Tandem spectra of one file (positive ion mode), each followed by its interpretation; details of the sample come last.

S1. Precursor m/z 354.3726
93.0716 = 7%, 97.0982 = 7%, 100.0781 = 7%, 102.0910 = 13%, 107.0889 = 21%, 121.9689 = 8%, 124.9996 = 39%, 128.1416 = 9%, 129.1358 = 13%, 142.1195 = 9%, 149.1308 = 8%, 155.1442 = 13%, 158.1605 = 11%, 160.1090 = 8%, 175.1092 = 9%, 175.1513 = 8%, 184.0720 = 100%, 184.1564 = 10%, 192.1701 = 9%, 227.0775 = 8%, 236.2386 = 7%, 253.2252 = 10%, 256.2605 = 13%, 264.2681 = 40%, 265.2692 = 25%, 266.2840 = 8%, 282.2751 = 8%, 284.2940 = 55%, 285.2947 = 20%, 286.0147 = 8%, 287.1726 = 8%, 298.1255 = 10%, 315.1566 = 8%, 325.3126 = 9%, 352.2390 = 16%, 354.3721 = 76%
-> Not annotated. Retention time: 581 s.

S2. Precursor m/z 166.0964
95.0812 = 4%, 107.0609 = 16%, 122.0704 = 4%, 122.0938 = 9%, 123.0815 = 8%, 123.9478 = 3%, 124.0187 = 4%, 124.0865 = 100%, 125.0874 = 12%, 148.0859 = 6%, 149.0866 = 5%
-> C8H12N3O+; most likely C8H11N3O as [M+H]+. No structure assigned. Retention time: 638 s.
Peak assignments: 107.0609 = C6H7N2+ (loss of C2H5NO); 122.0704 = C6H8N3+ (loss of C2H4O); 124.0865 = C6H10N3+ (loss of C2H2O); 148.0859 = C8H10N3+ (loss of H2O)

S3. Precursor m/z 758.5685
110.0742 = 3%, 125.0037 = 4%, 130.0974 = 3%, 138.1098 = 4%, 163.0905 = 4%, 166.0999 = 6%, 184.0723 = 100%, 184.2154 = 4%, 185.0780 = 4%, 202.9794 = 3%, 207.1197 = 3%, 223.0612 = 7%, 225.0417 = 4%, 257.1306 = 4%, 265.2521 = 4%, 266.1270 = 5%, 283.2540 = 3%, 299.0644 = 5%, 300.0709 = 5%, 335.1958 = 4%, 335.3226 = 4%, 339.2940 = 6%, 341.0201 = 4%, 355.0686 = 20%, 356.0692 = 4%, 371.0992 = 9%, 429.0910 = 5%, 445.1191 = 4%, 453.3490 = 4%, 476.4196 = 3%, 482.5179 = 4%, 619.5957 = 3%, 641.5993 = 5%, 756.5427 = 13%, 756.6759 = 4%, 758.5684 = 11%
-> Fragments are those of a phosphatidylcholine. Mass fits PC 34:2, C42H80NO8P, as [M+H]+. Sum composition; the individual chains are not resolved. Retention time: 642 s.
Peak assignments: 184.0723 = C5H15NO4P+; 265.2521 = C18H33O+; 453.3490 = C27H50O3P+; 758.5684 = precursor

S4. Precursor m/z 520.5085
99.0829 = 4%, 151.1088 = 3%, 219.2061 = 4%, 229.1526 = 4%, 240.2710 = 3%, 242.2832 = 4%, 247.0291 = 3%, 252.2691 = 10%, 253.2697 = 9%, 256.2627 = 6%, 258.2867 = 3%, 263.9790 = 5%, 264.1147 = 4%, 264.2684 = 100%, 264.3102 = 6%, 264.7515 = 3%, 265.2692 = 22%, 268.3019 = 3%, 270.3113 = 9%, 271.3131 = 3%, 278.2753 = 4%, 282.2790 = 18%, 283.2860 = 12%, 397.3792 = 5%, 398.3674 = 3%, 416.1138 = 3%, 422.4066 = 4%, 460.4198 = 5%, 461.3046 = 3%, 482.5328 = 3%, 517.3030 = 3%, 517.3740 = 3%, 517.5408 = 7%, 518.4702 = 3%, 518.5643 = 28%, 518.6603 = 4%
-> ceramide; Cer 18:1;O2/16:0; C34H67NO3; [M+H-H2O]+. Double-bond positions are not determined. Retention time: 668 s.
Peak assignments: 242.2832 = C16H36N+; 252.2691 = C17H34N+; 256.2627 = C16H34NO+; 264.2684 = C18H34N+; 282.2790 = C18H36NO+

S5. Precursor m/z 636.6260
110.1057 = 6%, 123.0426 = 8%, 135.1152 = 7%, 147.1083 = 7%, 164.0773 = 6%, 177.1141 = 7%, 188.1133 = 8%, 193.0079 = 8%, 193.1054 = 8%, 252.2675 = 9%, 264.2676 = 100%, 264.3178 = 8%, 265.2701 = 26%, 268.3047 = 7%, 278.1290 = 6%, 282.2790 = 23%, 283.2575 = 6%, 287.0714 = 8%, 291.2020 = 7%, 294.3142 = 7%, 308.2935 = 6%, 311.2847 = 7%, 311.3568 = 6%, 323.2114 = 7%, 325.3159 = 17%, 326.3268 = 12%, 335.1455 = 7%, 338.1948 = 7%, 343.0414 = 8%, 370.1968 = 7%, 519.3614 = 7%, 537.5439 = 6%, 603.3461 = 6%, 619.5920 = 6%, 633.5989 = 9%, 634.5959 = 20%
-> Lipid: Cer 18:1;O2/23:0 (C41H81NO3, [M+H]+). Double-bond positions are not determined. Retention time: 750 s.
Peak assignments: 123.0426 = C7H7O2+; 135.1152 = C10H15+; 252.2675 = C17H34N+; 264.2676 = C18H34N+; 282.2790 = C18H36NO+; 294.3142 = C20H40N+; 308.2935 = C20H38NO+

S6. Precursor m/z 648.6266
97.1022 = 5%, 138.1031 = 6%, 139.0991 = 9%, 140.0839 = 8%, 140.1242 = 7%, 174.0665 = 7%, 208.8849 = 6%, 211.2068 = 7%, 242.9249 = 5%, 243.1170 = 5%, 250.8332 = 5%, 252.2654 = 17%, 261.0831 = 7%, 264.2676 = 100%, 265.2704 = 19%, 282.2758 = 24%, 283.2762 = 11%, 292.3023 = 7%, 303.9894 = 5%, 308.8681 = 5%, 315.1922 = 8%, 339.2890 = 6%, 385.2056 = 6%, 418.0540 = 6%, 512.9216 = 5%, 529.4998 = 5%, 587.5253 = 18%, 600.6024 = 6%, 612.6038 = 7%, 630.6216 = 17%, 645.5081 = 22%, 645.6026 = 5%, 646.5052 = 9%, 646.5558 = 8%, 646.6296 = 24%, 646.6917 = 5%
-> Level 3: Cer 18:1;O2/24:1 | C42H81NO3 | [M+H]+. Double-bond positions are not determined. Retention time: 786 s.
Peak assignments: 264.2676 = C18H34N+; 339.2890 = C21H39O3+; 600.6024 = C41H78NO+ (loss of CH4O2); 612.6038 = C42H78NO+ (loss of 2 H2O)

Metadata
Species: Homo sapiens
Mass spectrometer: maXis
Run details: dose: pH 7.5; clinical group: cystic fibrosis; treatment: culture in medium at set pH; material: cystic fibrosis sputum
Title: WinCF pH Experiment Dec 2015
